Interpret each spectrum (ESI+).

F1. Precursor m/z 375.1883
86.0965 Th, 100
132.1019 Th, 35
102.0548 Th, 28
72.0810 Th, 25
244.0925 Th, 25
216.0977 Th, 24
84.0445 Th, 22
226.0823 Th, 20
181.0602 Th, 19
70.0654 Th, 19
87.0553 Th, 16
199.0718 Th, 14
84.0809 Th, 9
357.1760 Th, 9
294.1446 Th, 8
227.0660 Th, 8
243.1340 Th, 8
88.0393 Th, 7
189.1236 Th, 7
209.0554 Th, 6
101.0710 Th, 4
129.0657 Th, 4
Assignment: Likely formula C15H26N4O7 ([M+H]+, ion C15H27N4O7+). Estimated probability 0.98. Observed at 0.8 min.
Annotated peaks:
- 357.1760: C15H25N4O6+ (loss of H2O)
- 294.1446: C14H20N3O4+ (loss of CH7NO3)
- 244.0925: C9H14N3O5+
- 243.1340: C11H19N2O4+
- 227.0660: C9H11N2O5+
- 226.0823: C9H12N3O4+
- 216.0977: C8H14N3O4+
- 199.0718: C8H11N2O4+
- 189.1236: C8H17N2O3+
- 181.0602: C8H9N2O3+
- 132.1019: C6H14NO2+
- 129.0657: C5H9N2O2+
- 102.0548: C4H8NO2+
- 101.0710: C4H9N2O+
- 88.0393: C3H6NO2+
- 87.0553: C3H7N2O+
- 86.0965: C5H12N+
- 84.0809: C5H10N+
- 84.0445: C4H6NO+
- 72.0810: C4H10N+
- 70.0654: C4H8N+
Structure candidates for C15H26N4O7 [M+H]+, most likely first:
- Asn-Glu-Ile, CCC(C)C(NC(=O)C(CCC(=O)O)NC(=O)C(N)CC(N)=O)C(=O)O 0.09
- Asn-Glu-Leu, CC(C)CC(NC(=O)C(CCC(=O)O)NC(=O)C(N)CC(N)=O)C(=O)O 0.06
- something else 0.85

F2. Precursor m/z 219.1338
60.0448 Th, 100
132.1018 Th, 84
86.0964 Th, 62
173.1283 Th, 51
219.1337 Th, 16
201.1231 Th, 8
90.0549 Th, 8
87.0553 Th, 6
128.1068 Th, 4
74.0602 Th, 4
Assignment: [M+H]+ of Serylleucine (C9H18N2O4); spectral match. C(N)(CO)C(=O)NC(CC(C)C)C(=O)O A positional isomer or stereoisomer could give the same spectrum. Class: Carboxylic acids and derivatives. Observed at 0.6 min.
Annotated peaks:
- 219.1337: C9H19N2O4+ precursor
- 201.1231: C9H17N2O3+ (loss of H2O)
- 173.1283: C8H17N2O2+ (loss of CH2O2)
- 132.1018: C6H14NO2+ (loss of C3H5NO2)
- 128.1068: C7H14NO+ (loss of C2H5NO3)
- 90.0549: C3H8NO2+
- 87.0553: C3H7N2O+
- 86.0964: C5H12N+
- 60.0448: C2H6NO+

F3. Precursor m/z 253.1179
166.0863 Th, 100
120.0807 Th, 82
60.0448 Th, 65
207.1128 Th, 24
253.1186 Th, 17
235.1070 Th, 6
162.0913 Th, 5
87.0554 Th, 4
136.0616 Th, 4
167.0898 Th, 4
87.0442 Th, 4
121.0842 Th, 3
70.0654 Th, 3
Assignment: [M+H]+ of Ser-phe (C12H16N2O4); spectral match. NC(CO)C(=O)NC(Cc1ccccc1)C(=O)O. Compound class: Organic acids and derivatives > Carboxylic acids and derivatives. Observed at 0.6 min.
Annotated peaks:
- 253.1186: C12H17N2O4+ precursor
- 235.1070: C12H15N2O3+ (loss of H2O)
- 207.1128: C11H15N2O2+ (loss of CH2O2)
- 166.0863: C9H12NO2+ (piece *NC(Cc1ccccc1)C(=O)O)
- 162.0913: C10H12NO+ (loss of C2H5NO3)
- 120.0807: C8H10N+ phenylalanine immonium
- 87.0554: C3H7N2O+
- 70.0654: C4H8N+
- 60.0448: C2H6NO+

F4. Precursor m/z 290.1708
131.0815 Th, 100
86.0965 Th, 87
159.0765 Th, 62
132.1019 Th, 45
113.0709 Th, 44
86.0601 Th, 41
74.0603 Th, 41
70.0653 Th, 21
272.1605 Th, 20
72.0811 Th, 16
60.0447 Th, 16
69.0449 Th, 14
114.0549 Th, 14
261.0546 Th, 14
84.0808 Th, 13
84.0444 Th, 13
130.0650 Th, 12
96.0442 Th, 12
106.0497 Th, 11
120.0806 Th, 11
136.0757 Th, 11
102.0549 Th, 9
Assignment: Likely formula C12H23N3O5 ([M+H]+, ion C12H24N3O5+). Likely class: Carboxylic acids and derivatives. Estimated probability 0.95. Observed at 0.7 min.
Annotated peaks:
- 272.1605: C12H22N3O4+ (loss of H2O)
- 159.0765: C6H11N2O3+
- 136.0757: C8H10NO+
- 132.1019: C6H14NO2+
- 131.0815: C5H11N2O2+
- 130.0650: C9H8N+
- 120.0806: C8H10N+
- 114.0549: C5H8NO2+
- 113.0709: C5H9N2O+
- 106.0497: C3H8NO3+
- 102.0549: C4H8NO2+
- 96.0442: C5H6NO+
- 86.0965: C5H12N+
- 86.0601: C4H8NO+
- 84.0808: C5H10N+
- 84.0444: C4H6NO+
- 74.0603: C3H8NO+
- 72.0811: C4H10N+
- 70.0653: C4H8N+
- 69.0449: C3H5N2+
- 60.0447: C2H6NO+
Structure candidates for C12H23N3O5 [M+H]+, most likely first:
- Gly-Thr-Leu, CC(C)CC(NC(=O)C(NC(=O)CN)C(C)O)C(=O)O 0.12
- Ser-Ala-Leu, CC(C)CC(NC(=O)C(C)NC(=O)C(N)CO)C(=O)O 0.03
- something else 0.85

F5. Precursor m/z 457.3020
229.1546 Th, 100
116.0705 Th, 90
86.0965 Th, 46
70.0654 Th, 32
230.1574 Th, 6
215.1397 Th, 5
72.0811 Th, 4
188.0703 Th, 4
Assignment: The ion is C22H41N4O6+. Likely class: Carboxylic acids and derivatives. Estimated probability 0.99. Observed at 0.8 min.
Annotated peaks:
- 229.1546: C11H21N2O3+
- 215.1397: C10H19N2O3+
- 188.0703: C11H10NO2+
- 116.0705: C5H10NO2+
- 86.0965: C5H12N+
- 72.0811: C4H10N+
- 70.0654: C4H8N+

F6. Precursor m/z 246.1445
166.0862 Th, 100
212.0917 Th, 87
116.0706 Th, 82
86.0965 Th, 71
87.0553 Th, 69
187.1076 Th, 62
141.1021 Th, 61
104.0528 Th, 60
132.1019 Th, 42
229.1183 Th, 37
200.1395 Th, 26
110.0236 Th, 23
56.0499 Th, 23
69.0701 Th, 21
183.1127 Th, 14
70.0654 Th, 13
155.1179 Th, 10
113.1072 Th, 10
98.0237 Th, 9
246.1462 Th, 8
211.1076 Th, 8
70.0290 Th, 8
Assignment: Likely formula C10H19N3O4 ([M+H]+, ion C10H20N3O4+). Likely class: Carboxylic acids and derivatives. Estimated probability 1.00. Observed at 0.6 min.
Annotated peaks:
- 246.1462: C10H20N3O4+ precursor
- 229.1183: C10H17N2O4+ (loss of NH3)
- 211.1076: C10H15N2O3+ (loss of H2O + NH3)
- 200.1395: C9H18N3O2+ (loss of CH2O2)
- 187.1076: C8H15N2O3+ (loss of C2H5NO)
- 183.1127: C9H15N2O2+ (loss of CH5NO2)
- 166.0862: C9H12NO2+ (loss of CH8N2O2)
- 155.1179: C8H15N2O+ (loss of C2H5NO3)
- 141.1021: C7H13N2O+
- 132.1019: C6H14NO2+
- 116.0706: C5H10NO2+
- 113.1072: C6H13N2+
- 110.0236: C5H4NO2+
- 98.0237: C4H4NO2+
- 87.0553: C3H7N2O+
- 86.0965: C5H12N+
- 70.0654: C4H8N+
- 70.0290: C3H4NO+
- 69.0701: C5H9+
- 56.0499: C3H6N+
Structure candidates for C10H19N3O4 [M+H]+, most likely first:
- Asparaginyl-Isoleucine, CCC(C)C(NC(=O)C(N)CC(N)=O)C(=O)O 0.07
- Asn-Leu, CC(C)CC(NC(=O)C(N)CC(N)=O)C(=O)O 0.05
- something else 0.88

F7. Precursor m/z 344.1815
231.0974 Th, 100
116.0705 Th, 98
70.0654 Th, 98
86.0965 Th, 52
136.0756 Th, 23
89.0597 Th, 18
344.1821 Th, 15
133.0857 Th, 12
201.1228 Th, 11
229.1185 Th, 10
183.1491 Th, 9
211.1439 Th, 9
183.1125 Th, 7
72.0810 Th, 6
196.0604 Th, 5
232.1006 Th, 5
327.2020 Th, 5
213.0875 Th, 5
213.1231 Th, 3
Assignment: Likely formula C15H25N3O6 ([M+H]+, ion C15H26N3O6+). Likely class: Polypeptides. Estimated probability 0.97. Observed at 0.9 min.
Annotated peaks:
- 344.1821: C15H26N3O6+ precursor
- 231.0974: C9H15N2O5+
- 229.1185: C10H17N2O4+
- 213.0875: C9H13N2O4+
- 211.1439: C11H19N2O2+
- 201.1228: C9H17N2O3+
- 196.0604: C9H10NO4+
- 183.1491: C10H19N2O+
- 183.1125: C9H15N2O2+
- 136.0756: C8H10NO+
- 133.0857: C6H13O3+
- 116.0705: C5H10NO2+
- 89.0597: C4H9O2+
- 86.0965: C5H12N+
- 72.0810: C4H10N+
- 70.0654: C4H8N+
Structure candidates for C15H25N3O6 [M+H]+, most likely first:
- Ile-Asp-Pro, CCC(C)C(N)C(=O)NC(CC(=O)O)C(=O)N1CCCC1C(=O)O 0.49
- Leu-Asp-Pro, CC(C)CC(N)C(=O)NC(CC(=O)O)C(=O)N1CCCC1C(=O)O 0.11
- something else 0.40

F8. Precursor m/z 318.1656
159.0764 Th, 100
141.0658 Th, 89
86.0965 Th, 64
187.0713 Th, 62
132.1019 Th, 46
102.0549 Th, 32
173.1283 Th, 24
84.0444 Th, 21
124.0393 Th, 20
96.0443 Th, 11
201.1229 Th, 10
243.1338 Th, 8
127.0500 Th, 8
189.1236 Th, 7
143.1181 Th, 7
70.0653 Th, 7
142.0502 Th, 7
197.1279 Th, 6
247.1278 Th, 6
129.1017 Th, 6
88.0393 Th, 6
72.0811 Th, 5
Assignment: Likely formula C13H23N3O6 ([M+H]+, ion C13H24N3O6+). Estimated probability 0.99. Observed at 0.8 min.
Annotated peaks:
- 247.1278: C10H19N2O5+ (loss of C3H5NO)
- 243.1338: C11H19N2O4+ (loss of C2H5NO2)
- 201.1229: C9H17N2O3+
- 197.1279: C10H17N2O2+
- 189.1236: C8H17N2O3+
- 187.0713: C7H11N2O4+
- 173.1283: C8H17N2O2+
- 159.0764: C6H11N2O3+
- 143.1181: C7H15N2O+
- 142.0502: C6H8NO3+
- 141.0658: C6H9N2O2+
- 132.1019: C6H14NO2+
- 129.1017: C6H13N2O+
- 127.0500: C5H7N2O2+
- 124.0393: C6H6NO2+
- 102.0549: C4H8NO2+
- 96.0443: C5H6NO+
- 88.0393: C3H6NO2+
- 86.0965: C5H12N+
- 84.0444: C4H6NO+
- 72.0811: C4H10N+
- 70.0653: C4H8N+

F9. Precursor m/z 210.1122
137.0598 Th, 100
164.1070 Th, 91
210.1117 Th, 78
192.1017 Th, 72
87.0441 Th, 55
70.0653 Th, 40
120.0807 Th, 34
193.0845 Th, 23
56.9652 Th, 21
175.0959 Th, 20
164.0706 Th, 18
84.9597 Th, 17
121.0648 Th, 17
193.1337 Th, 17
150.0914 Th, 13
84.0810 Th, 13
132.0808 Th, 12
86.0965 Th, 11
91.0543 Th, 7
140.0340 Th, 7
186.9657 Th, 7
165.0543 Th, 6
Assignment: Likely formula C11H15NO3 ([M+H]+, ion C11H16NO3+). Estimated probability 0.88. Observed at 1.0 min.
Annotated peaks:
- 210.1117: C11H16NO3+ precursor
- 192.1017: C11H14NO2+ (loss of H2O)
- 165.0543: C9H9O3+ (loss of C2H7N)
- 164.1070: C10H14NO+ (loss of CH2O2)
- 164.0706: C9H10NO2+ (loss of C2H6O)
- 150.0914: C9H12NO+ (loss of C2H4O2)
- 140.0340: C6H6NO3+ (loss of C5H10)
- 137.0598: C8H9O2+ (loss of C3H7NO)
- 132.0808: C9H10N+ (loss of C2H6O3)
- 121.0648: C8H9O+ (loss of C3H7NO2)
- 120.0807: C8H10N+ (loss of C3H6O3)
- 91.0543: C7H7+
- 87.0441: C4H7O2+
- 86.0965: C5H12N+
- 84.0810: C5H10N+
- 70.0653: C4H8N+
Structure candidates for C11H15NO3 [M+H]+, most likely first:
- C3:0 Dopamine, CCC(=O)NCCc1ccc(O)c(O)c1 0.05
- 1-[2-(3,4-dihydroxyphenyl)ethylamino]propan-2-one, CC(=O)CNCCc1ccc(O)c(O)c1 0.03
- 2-amino-3-(4-methoxyphenyl)-2-methylpropanoic acid, COc1ccc(CC(C)(N)C(=O)O)cc1 0.03
- something else 0.89

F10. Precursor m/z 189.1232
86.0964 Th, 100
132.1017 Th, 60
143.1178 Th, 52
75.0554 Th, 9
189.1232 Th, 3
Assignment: Likely formula C8H16N2O3 ([M+H]+, ion C8H17N2O3+). Likely class: Carboxylic acids and derivatives. Estimated probability 0.98. Observed at 0.5 min.
Annotated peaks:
- 189.1232: C8H17N2O3+ precursor
- 143.1178: C7H15N2O+ (loss of CH2O2)
- 132.1017: C6H14NO2+ (loss of C2H3NO)
- 86.0964: C5H12N+
- 75.0554: C2H7N2O+
Structure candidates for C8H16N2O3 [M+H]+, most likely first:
- Gly-Ile, CCC(C)C(NC(=O)CN)C(=O)O 0.16
- Gly-Leu, CC(C)CC(NC(=O)CN)C(=O)O 0.12
- something else 0.72

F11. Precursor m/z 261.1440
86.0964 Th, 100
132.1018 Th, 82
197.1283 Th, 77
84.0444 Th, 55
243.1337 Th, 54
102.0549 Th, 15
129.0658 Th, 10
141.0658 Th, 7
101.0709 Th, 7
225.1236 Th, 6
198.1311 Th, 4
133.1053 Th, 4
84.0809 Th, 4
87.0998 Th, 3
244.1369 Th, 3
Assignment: Likely formula C11H20N2O5 ([M+H]+, ion C11H21N2O5+). Likely class: Carboxylic acids and derivatives. Estimated probability 0.98. Observed at 0.7 min.
Annotated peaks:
- 243.1337: C11H19N2O4+ (loss of H2O)
- 225.1236: C11H17N2O3+ (loss of 2 H2O)
- 197.1283: C10H17N2O2+ (loss of CH2O2 + H2O)
- 141.0658: C6H9N2O2+
- 132.1018: C6H14NO2+
- 129.0658: C5H9N2O2+
- 102.0549: C4H8NO2+
- 101.0709: C4H9N2O+
- 86.0964: C5H12N+
- 84.0444: C4H6NO+
Structure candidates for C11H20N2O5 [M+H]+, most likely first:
- glutamylisoleucine, CCC(C)C(NC(=O)C(N)CCC(=O)O)C(=O)O 0.43
- Glu-Leu, CC(C)CC(NC(=O)C(N)CCC(=O)O)C(=O)O 0.03
- gamma-Glu-Ile, CCC(C)C(NC(=O)CCC(N)C(=O)O)C(=O)O 0.03
- something else 0.51

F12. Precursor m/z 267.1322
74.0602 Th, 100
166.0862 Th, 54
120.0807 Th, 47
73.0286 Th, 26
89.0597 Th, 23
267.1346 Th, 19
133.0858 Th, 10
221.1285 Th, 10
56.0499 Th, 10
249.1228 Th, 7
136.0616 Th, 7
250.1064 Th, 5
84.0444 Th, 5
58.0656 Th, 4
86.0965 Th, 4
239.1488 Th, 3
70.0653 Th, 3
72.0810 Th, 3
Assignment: Putatively H-Thr-Phe-OH (C13H18N2O4, [M+H]+): CC(O)C(N)C(=O)NC(Cc1ccccc1)C(=O)O A positional isomer or stereoisomer could give the same spectrum. Compound class: Organic acids and derivatives > Carboxylic acids and derivatives. Observed at 0.8 min.
Annotated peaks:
- 267.1346: C13H19N2O4+ precursor
- 249.1228: C13H17N2O3+ (loss of H2O)
- 221.1285: C12H17N2O2+ (loss of CH2O2)
- 166.0862: C9H12NO2+ (piece *NC(Cc1ccccc1)C(=O)O)
- 133.0858: C6H13O3+
- 120.0807: C8H10N+ phenylalanine immonium
- 89.0597: C4H9O2+
- 86.0965: C5H12N+
- 84.0444: C4H6NO+
- 74.0602: C3H8NO+
- 73.0286: C3H5O2+
- 72.0810: C4H10N+
- 70.0653: C4H8N+
- 58.0656: C3H8N+
- 56.0499: C3H6N+

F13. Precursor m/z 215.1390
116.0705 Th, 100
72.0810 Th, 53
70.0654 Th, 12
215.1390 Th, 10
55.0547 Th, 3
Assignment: Neutral formula C10H18N2O3 ([M+H]+); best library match Valylproline, SMILES CC(C)C(N)C(=O)N1CCCC1C(=O)O. Belongs to Organic acids and derivatives > Carboxylic acids and derivatives. Observed at 0.6 min.
Annotated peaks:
- 215.1390: C10H19N2O3+ precursor
- 116.0705: C5H10NO2+ (piece *N1CCCC1C(=O)O)
- 72.0810: C4H10N+ valine immonium
- 70.0654: C4H8N+ pyrrolinium (proline/pyrrolidine immonium)
- 55.0547: C4H7+

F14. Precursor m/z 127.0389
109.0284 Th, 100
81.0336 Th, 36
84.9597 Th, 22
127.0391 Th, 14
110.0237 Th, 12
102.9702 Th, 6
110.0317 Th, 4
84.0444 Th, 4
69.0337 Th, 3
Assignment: The ion is C6H7O3+. Estimated probability 1.00. Observed at 0.8 min.
Annotated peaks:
- 127.0391: C6H7O3+ precursor
- 109.0284: C6H5O2+ (loss of H2O)
- 81.0336: C5H5O+ (loss of CH2O2)

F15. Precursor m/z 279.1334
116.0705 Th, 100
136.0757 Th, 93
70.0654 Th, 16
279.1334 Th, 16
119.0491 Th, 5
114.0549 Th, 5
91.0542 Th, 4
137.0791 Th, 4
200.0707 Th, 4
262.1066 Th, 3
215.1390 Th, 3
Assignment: C14H18N2O4, seen as [M+H]+. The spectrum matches tyrosyl-proline, NC(Cc1ccc(O)cc1)C(=O)N1CCCC1C(=O)O (MSI level 2). Compound class: Organic acids and derivatives / Carboxylic acids and derivatives. Observed at 0.7 min.
Annotated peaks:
- 279.1334: C14H19N2O4+ precursor
- 262.1066: C14H16NO4+ (loss of NH3)
- 136.0757: C8H10NO+ tyrosine immonium
- 119.0491: C8H7O+
- 116.0705: C5H10NO2+ (piece *N1CCCC1C(=O)O)
- 114.0549: C5H8NO2+ (piece *N1CCCC1C(=O)O)
- 91.0542: C7H7+ benzyl/tropylium
- 70.0654: C4H8N+ pyrrolinium (proline/pyrrolidine immonium)

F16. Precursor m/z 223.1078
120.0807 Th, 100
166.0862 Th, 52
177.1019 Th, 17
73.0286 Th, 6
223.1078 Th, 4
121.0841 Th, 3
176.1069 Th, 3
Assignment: Putatively Glycyl-L-phenylalanine (C11H14N2O3, [M+H]+): c1ccccc1CC(NC(=O)CN)C(=O)O Isomers are not excluded. Belongs to Organic acids and derivatives > Carboxylic acids and derivatives. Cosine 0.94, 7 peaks. Observed at 0.7 min.
Annotated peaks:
- 223.1078: C11H15N2O3+ precursor
- 177.1019: C10H13N2O+ (loss of CH2O2)
- 166.0862: C9H12NO2+ (piece *NC(Cc1ccccc1)C(=O)O)
- 120.0807: C8H10N+ phenylalanine immonium

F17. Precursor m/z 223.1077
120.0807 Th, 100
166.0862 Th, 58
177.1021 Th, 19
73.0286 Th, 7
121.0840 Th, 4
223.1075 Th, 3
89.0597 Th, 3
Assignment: Glycyl-L-phenylalanine, C11H14N2O3, [M+H]+, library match (level 2). SMILES N(C(=O)CN)C(Cc1ccccc1)C(=O)O Stereochemistry is not determined. (Organic acids and derivatives / Carboxylic acids and derivatives). Observed at 0.9 min.
Annotated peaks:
- 223.1075: C11H15N2O3+ precursor
- 177.1021: C10H13N2O+ (loss of CH2O2)
- 166.0862: C9H12NO2+ (piece *NC(Cc1ccccc1)C(=O)O)
- 120.0807: C8H10N+ phenylalanine immonium

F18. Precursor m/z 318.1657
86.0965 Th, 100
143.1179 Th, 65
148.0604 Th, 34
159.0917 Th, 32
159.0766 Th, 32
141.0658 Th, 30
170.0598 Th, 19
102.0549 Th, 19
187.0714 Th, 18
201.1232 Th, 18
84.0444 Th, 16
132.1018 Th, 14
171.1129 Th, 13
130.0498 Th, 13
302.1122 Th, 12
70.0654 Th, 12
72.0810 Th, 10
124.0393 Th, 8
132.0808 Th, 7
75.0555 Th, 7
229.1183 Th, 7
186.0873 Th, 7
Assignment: Likely formula C13H23N3O6 ([M+H]+, ion C13H24N3O6+). Estimated probability 0.94. Observed at 0.6 min.
Annotated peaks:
- 229.1183: C10H17N2O4+ (loss of C3H7NO2)
- 201.1232: C9H17N2O3+
- 187.0714: C7H11N2O4+
- 186.0873: C7H12N3O3+
- 171.1129: C8H15N2O2+
- 170.0598: C11H8NO+
- 159.0917: C10H11N2+
- 159.0766: C6H11N2O3+
- 148.0604: C5H10NO4+
- 143.1179: C7H15N2O+
- 141.0658: C6H9N2O2+
- 132.1018: C6H14NO2+
- 132.0808: C9H10N+
- 130.0498: C5H8NO3+
- 124.0393: C6H6NO2+
- 102.0549: C4H8NO2+
- 86.0965: C5H12N+
- 84.0444: C4H6NO+
- 75.0555: C2H7N2O+
- 72.0810: C4H10N+
- 70.0654: C4H8N+

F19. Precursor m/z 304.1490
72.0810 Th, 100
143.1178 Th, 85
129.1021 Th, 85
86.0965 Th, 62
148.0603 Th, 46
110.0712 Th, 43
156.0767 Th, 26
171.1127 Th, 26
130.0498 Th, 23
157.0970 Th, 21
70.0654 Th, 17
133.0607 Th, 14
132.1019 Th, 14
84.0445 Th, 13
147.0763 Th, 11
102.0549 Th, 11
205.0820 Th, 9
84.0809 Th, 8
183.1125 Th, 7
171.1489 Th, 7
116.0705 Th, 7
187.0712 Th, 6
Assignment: Likely formula C12H21N3O6 ([M+H]+, ion C12H22N3O6+). Estimated probability 0.98. Observed at 0.4 min.
Annotated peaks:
- 205.0820: C7H13N2O5+ (loss of C5H9NO)
- 187.0712: C7H11N2O4+
- 183.1125: C9H15N2O2+
- 171.1489: C9H19N2O+
- 171.1127: C8H15N2O2+
- 157.0970: C7H13N2O2+
- 156.0767: C6H10N3O2+
- 148.0603: C5H10NO4+
- 147.0763: C5H11N2O3+
- 143.1178: C7H15N2O+
- 133.0607: C4H9N2O3+
- 132.1019: C6H14NO2+
- 130.0498: C5H8NO3+
- 129.1021: C6H13N2O+
- 116.0705: C5H10NO2+
- 110.0712: C5H8N3+
- 102.0549: C4H8NO2+
- 86.0965: C5H12N+
- 84.0809: C5H10N+
- 84.0445: C4H6NO+
- 72.0810: C4H10N+
- 70.0654: C4H8N+
Structure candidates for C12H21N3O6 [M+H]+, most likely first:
- Val-Gly-Glu, CC(C)C(N)C(=O)NCC(=O)NC(CCC(=O)O)C(=O)O 0.43
- Gly-Val-Glu, CC(C)C(NC(=O)CN)C(=O)NC(CCC(=O)O)C(=O)O 0.03
- something else 0.54

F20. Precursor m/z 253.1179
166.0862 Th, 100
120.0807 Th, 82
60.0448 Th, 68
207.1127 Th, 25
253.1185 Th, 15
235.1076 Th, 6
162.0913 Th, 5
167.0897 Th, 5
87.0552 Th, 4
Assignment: C12H16N2O4, seen as [M+H]+. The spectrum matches Ser-phe, C(O)C(N)C(=O)NC(Cc1ccccc1)C(=O)O (MSI level 2). Stereochemistry is not determined. (Organic acids and derivatives / Carboxylic acids and derivatives). Observed at 0.8 min.
Annotated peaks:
- 253.1185: C12H17N2O4+ precursor
- 235.1076: C12H15N2O3+ (loss of H2O)
- 207.1127: C11H15N2O2+ (loss of CH2O2)
- 166.0862: C9H12NO2+ (piece *NC(Cc1ccccc1)C(=O)O)
- 162.0913: C10H12NO+ (loss of C2H5NO3)
- 120.0807: C8H10N+ phenylalanine immonium
- 87.0552: C3H7N2O+
- 60.0448: C2H6NO+

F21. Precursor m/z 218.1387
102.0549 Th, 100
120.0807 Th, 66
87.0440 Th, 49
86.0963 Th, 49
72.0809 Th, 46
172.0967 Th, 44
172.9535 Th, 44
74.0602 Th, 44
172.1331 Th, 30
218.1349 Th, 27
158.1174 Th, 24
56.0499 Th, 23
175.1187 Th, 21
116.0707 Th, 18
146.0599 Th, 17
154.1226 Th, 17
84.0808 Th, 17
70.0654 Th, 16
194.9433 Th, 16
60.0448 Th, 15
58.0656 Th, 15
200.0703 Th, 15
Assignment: The ion is C10H20NO4+. Likely class: Carboxylic acids and derivatives. Estimated probability 1.00. Observed at 0.9 min.
Annotated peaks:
- 172.1331: C9H18NO2+ (loss of CH2O2)
- 172.0967: C8H14NO3+ (loss of C2H6O)
- 158.1174: C8H16NO2+ (loss of C2H4O2)
- 154.1226: C9H16NO+ (loss of CH2O2 + H2O)
- 120.0807: C8H10N+ (loss of C2H10O4)
- 116.0707: C5H10NO2+
- 102.0549: C4H8NO2+
- 87.0440: C4H7O2+
- 86.0963: C5H12N+
- 84.0808: C5H10N+
- 74.0602: C3H8NO+
- 72.0809: C4H10N+
- 70.0654: C4H8N+
- 60.0448: C2H6NO+
- 58.0656: C3H8N+
- 56.0499: C3H6N+

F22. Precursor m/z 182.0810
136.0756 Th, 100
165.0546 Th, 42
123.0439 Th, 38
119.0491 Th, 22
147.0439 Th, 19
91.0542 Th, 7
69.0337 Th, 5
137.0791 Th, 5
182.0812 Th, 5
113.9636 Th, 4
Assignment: C9H11NO3, seen as [M+H]+. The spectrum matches Tyrosine, NC(Cc1ccc(O)cc1)C(=O)O (MSI level 2). (Carboxylic acids and derivatives). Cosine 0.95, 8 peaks. Observed at 0.3 min.
Annotated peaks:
- 182.0812: C9H12NO3+ precursor
- 165.0546: C9H9O3+ (loss of NH3)
- 147.0439: C9H7O2+ (loss of H2O + NH3)
- 136.0756: C8H10NO+ (loss of CH2O2)
- 123.0439: C7H7O2+ (loss of C2H5NO)
- 119.0491: C8H7O+ (loss of CH5NO2)
- 91.0542: C7H7+ (loss of C2H5NO3)

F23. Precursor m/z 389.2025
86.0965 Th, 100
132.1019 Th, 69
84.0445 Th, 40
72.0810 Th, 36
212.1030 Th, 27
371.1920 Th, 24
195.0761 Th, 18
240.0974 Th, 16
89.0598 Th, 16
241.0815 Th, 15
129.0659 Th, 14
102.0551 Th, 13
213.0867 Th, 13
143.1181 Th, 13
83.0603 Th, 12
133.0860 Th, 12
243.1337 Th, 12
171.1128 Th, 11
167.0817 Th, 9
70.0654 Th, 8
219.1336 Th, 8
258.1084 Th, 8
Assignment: Likely formula C16H28N4O7 ([M+H]+, ion C16H29N4O7+). Estimated probability 0.97. Observed at 1.0 min.
Annotated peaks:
- 371.1920: C16H27N4O6+ (loss of H2O)
- 258.1084: C10H16N3O5+
- 243.1337: C11H19N2O4+
- 241.0815: C10H13N2O5+
- 240.0974: C10H14N3O4+
- 219.1336: C9H19N2O4+
- 213.0867: C9H13N2O4+
- 212.1030: C9H14N3O3+
- 195.0761: C9H11N2O3+
- 171.1128: C8H15N2O2+
- 167.0817: C8H11N2O2+
- 143.1181: C7H15N2O+
- 133.0860: C6H13O3+
- 132.1019: C6H14NO2+
- 129.0659: C5H9N2O2+
- 102.0551: C4H8NO2+
- 89.0598: C4H9O2+
- 86.0965: C5H12N+
- 84.0445: C4H6NO+
- 83.0603: C4H7N2+
- 72.0810: C4H10N+
- 70.0654: C4H8N+
Structure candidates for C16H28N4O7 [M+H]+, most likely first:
- Gln-Glu-Ile, CCC(C)C(NC(=O)C(CCC(=O)O)NC(=O)C(N)CCC(N)=O)C(=O)O 0.06
- Glu-Gln-Ile, CCC(C)C(NC(=O)C(CCC(N)=O)NC(=O)C(N)CCC(=O)O)C(=O)O 0.04
- something else 0.90

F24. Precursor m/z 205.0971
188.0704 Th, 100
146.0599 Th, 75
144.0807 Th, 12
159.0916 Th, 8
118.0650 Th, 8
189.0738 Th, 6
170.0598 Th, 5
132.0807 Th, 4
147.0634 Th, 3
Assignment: Tryptophan, C11H12N2O2, [M+H]+, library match (level 2). SMILES NC(Cc1c[nH]c2ccccc12)C(=O)O The isomer O=C(O)CNCc1c[nH]c2ccccc12 fits about as well. Class: Organoheterocyclic compounds / Indoles and derivatives. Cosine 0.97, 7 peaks. Observed at 0.9 min.
Annotated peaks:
- 188.0704: C11H10NO2+ (loss of NH3)
- 170.0598: C11H8NO+ (loss of H2O + NH3)
- 159.0916: C10H11N2+ (loss of CH2O2)
- 146.0599: C9H8NO+ (loss of C2H5NO)
- 144.0807: C10H10N+ (loss of CH3NO2)
- 132.0807: C9H10N+ (loss of C2H3NO2)
- 118.0650: C8H8N+ (loss of C3H5NO2)

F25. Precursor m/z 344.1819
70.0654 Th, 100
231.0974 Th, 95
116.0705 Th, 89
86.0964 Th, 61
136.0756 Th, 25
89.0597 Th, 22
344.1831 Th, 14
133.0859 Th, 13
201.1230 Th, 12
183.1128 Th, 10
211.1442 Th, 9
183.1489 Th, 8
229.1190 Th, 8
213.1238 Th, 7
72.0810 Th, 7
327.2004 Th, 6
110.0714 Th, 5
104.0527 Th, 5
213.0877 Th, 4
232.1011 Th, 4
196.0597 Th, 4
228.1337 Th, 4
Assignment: Likely formula C15H25N3O6 ([M+H]+, ion C15H26N3O6+). Likely class: Polypeptides. Estimated probability 0.97. Observed at 0.7 min.
Annotated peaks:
- 344.1831: C15H26N3O6+ precursor
- 231.0974: C9H15N2O5+
- 229.1190: C10H17N2O4+
- 213.1238: C10H17N2O3+
- 213.0877: C9H13N2O4+
- 211.1442: C11H19N2O2+
- 201.1230: C9H17N2O3+
- 196.0597: C9H10NO4+
- 183.1489: C10H19N2O+
- 183.1128: C9H15N2O2+
- 136.0756: C8H10NO+
- 133.0859: C6H13O3+
- 116.0705: C5H10NO2+
- 110.0714: C5H8N3+
- 89.0597: C4H9O2+
- 86.0964: C5H12N+
- 72.0810: C4H10N+
- 70.0654: C4H8N+
Structure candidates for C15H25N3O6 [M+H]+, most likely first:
- Ile-Asp-Pro, CCC(C)C(N)C(=O)NC(CC(=O)O)C(=O)N1CCCC1C(=O)O 0.49
- Leu-Asp-Pro, CC(C)CC(N)C(=O)NC(CC(=O)O)C(=O)N1CCCC1C(=O)O 0.11
- something else 0.40

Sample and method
Source given for the study: environmental samples
Instrument: Q Exactive
Study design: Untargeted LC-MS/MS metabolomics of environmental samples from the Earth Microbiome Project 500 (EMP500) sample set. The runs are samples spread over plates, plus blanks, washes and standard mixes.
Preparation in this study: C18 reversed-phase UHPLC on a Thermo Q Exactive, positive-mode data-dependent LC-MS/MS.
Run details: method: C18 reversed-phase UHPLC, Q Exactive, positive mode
Study: EMP 500 Metabolomics
Repository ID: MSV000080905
